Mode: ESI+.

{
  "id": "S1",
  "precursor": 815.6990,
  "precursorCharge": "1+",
  "peakList": [[60.0811, 2], [86.0964, 13, "C5H12N+"], [124.9999, 5, "C2H6O4P+"], [184.0733, 100, "C5H15NO4P+"], [185.0769, 11], [186.0777, 3]]
}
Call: Lipid: SM 42:1;O2 (C47H95N2O6P, [M+H]+). RT 7.7 min.

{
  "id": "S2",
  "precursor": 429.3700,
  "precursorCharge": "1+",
  "peakList": [[57.0703, 9, "C4H9+"], [71.0858, 9, "C5H11+"], [163.1117, 14, "C11H15O+"], [164.0832, 15, "C10H12O2+•"], [165.0910, 100, "C10H13O2+"], [166.0943, 9], [177.0910, 8, "C11H13O2+"], [191.1067, 7, "C12H15O2+"], [205.1225, 12, "C13H17O2+"], [429.3726, 17, "C29H49O2+ precursor"]]
}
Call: Ion formula C29H49O2+; adduct and structure open. (p = 0.98). RT 6.7 min.
Chance of each structure for C29H48O2 [M+H]+: 0.26 Cc1c(C)c2c(c(C)c1O)CCC(C)(C=CCC(C)CCCC(C)CCCC(C)C)O2 | 0.74 something else

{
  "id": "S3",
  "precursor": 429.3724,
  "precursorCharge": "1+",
  "peakList": [[57.0703, 20, "C4H9+"], [71.0858, 15, "C5H11+"], [163.1117, 20, "C11H15O+"], [165.0910, 100, "C10H13O2+"], [166.0946, 12], [167.0704, 16], [177.0911, 12, "C11H13O2+"], [191.1067, 13, "C12H15O2+"], [205.1223, 12, "C13H17O2+"], [429.3730, 30, "C29H49O2+ precursor"]]
}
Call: Ion formula C29H49O2+; adduct and structure open. (p = 0.99). RT 6.3 min.
Chance of each structure: 0.12 Cc1c(C)c2c(c(C)c1O)C=CC(C)(CCCC(C)CCCC(C)CCCC(C)C)O2 as [M+H]+ | 0.09 Tocopherylquinone, CC1=C(C)C(=O)C(CCC(C)(O)CCCC(C)CCCC(C)CCCC(C)C)=C(C)C1=O as [M+H-H2O]+ | 0.04 Cc1c(C)c2c(c(C)c1O)CCC(C)(CCCC(C)CCCC(C)CCCC(C)(C)O)O2 as [M+H-H2O]+ | 0.03 13-hydroxy-alpha-tocopherol, Cc1c(C)c2c(c(C)c1O)CCC(C)(CCCC(C)CCCC(C)CCCC(C)CO)O2 as [M+H-H2O]+ | 0.72 something else

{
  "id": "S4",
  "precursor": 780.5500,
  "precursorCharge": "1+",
  "peakList": [[57.0703, 5, "C4H9+"], [67.0545, 5, "C5H7+"], [81.0700, 8, "C6H9+"], [86.0965, 46, "C5H12N+"], [95.0855, 9, "C7H11+"], [146.9819, 100, "C2H5NaO4P+"], [184.0735, 45], [597.4852, 16], [598.4888, 8], [721.4775, 7, "C39H71NaO8P+"]]
}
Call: Likely formula C42H80NO8P ([M+Na]+, ion C42H80NNaO8P+). (p = 0.96). RT 6.8 min.

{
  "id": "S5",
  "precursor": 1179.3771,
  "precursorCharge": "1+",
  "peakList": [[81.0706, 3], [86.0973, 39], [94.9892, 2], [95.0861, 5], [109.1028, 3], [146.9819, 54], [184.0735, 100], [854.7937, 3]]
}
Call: No annotation. RT 6.5 min.

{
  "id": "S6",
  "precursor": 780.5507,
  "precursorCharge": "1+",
  "peakList": [[57.0703, 6, "C4H9+"], [67.0545, 7, "C5H7+"], [71.0857, 6, "C5H11+"], [81.0699, 9, "C6H9+"], [86.0964, 50, "C5H12N+"], [95.0854, 10, "C7H11+"], [146.9818, 100, "C2H5NaO4P+"], [184.0734, 80], [597.4847, 14], [598.4884, 6]]
}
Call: Likely formula C42H80NO8P ([M+Na]+, ion C42H80NNaO8P+). (p = 0.95). RT 6.4 min.

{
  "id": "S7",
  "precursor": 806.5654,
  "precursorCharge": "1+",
  "peakList": [[60.0811, 2], [81.0700, 2], [86.0964, 21, "C5H12N+"], [95.0854, 2], [124.9999, 5, "C2H6O4P+"], [146.9818, 26], [184.0734, 100, "C5H15NO4P+"], [625.5154, 3]]
}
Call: [M+H]+ of PC 38:6, C46H80NO8P. (p = 0.95). RT 7.3 min.

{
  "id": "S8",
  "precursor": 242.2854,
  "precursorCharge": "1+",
  "peakList": [[57.0706, 1, "C4H9+"], [70.0203, 1], [142.1591, 11, "C9H20N+"], [184.2077, 1], [186.2243, 4], [242.2839, 100, "C16H36N+ precursor"]]
}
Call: Ion formula C16H36N+; adduct and structure open. (p = 1.00). RT 6.1 min.

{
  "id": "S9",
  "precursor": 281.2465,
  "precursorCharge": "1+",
  "peakList": [[57.0703, 59, "C4H9+"], [69.0702, 87, "C5H9+"], [71.0858, 62, "C5H11+"], [81.0700, 80, "C6H9+"], [83.0856, 100, "C6H11+"], [95.0855, 85, "C7H11+"], [97.1012, 96, "C7H13+"], [109.1013, 45, "C8H13+"], [111.1169, 32, "C8H15+"], [133.1013, 31, "C10H13+"]]
}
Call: Ion formula C18H33O2+; adduct and structure open. (p = 1.00). RT 6.0 min.

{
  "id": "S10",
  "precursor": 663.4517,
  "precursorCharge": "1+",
  "peakList": [[57.0703, 25], [327.0778, 21, "C18H16O4P+"], [383.1403, 35, "C22H24O4P+"], [439.2031, 58, "C26H32O4P+"], [440.2072, 18], [495.2663, 100, "C30H40O4P+"], [496.2692, 35], [551.3283, 46, "C34H48O4P+"], [552.3344, 19], [607.3921, 21, "C38H56O4P+"]]
}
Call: C42H63O4P, seen as [M+H]+. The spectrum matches Tris(2,4-di-tert-butylphenyl)phosphate, CC(C)(C)c1ccc(OP(=O)(Oc2ccc(C(C)(C)C)cc2C(C)(C)C)Oc2ccc(C(C)(C)C)cc2C(C)(C)C)c(C(C)(C)C)c1 (MSI level 2). RT 7.3 min.

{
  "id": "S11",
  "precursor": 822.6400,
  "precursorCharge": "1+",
  "peakList": [[60.0817, 2], [86.0964, 19, "C5H12N+"], [125.0013, 5], [146.9817, 12], [162.9580, 2], [184.0734, 100, "C5H15NO4P+"], [185.0767, 5]]
}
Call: Likely formula C48H88NO7P ([M+H]+, ion C48H89NO7P+). (p = 0.98). RT 7.0 min.

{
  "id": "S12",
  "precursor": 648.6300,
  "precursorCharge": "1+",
  "peakList": [[82.0660, 6, "C5H8N+"], [252.2681, 12, "C17H34N+"], [264.2419, 5], [264.2681, 100, "C18H34N+"], [265.2720, 24], [282.2782, 12, "C18H36NO+"]]
}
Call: Lipid: Cer 18:1;O2/24:1 (C42H81NO3, [M+H]+). RT 6.5 min.

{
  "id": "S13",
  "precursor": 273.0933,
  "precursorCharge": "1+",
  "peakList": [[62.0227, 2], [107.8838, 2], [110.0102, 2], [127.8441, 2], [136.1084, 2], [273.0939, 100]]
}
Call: Not annotated. RT 7.3 min.

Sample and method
Organism: Homo sapiens
Mass spectrometer: Q Exactive
Preparation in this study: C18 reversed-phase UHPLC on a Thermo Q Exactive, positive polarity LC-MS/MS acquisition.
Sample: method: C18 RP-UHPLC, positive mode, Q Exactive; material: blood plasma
Dataset: ONR HumanStudy
MassIVE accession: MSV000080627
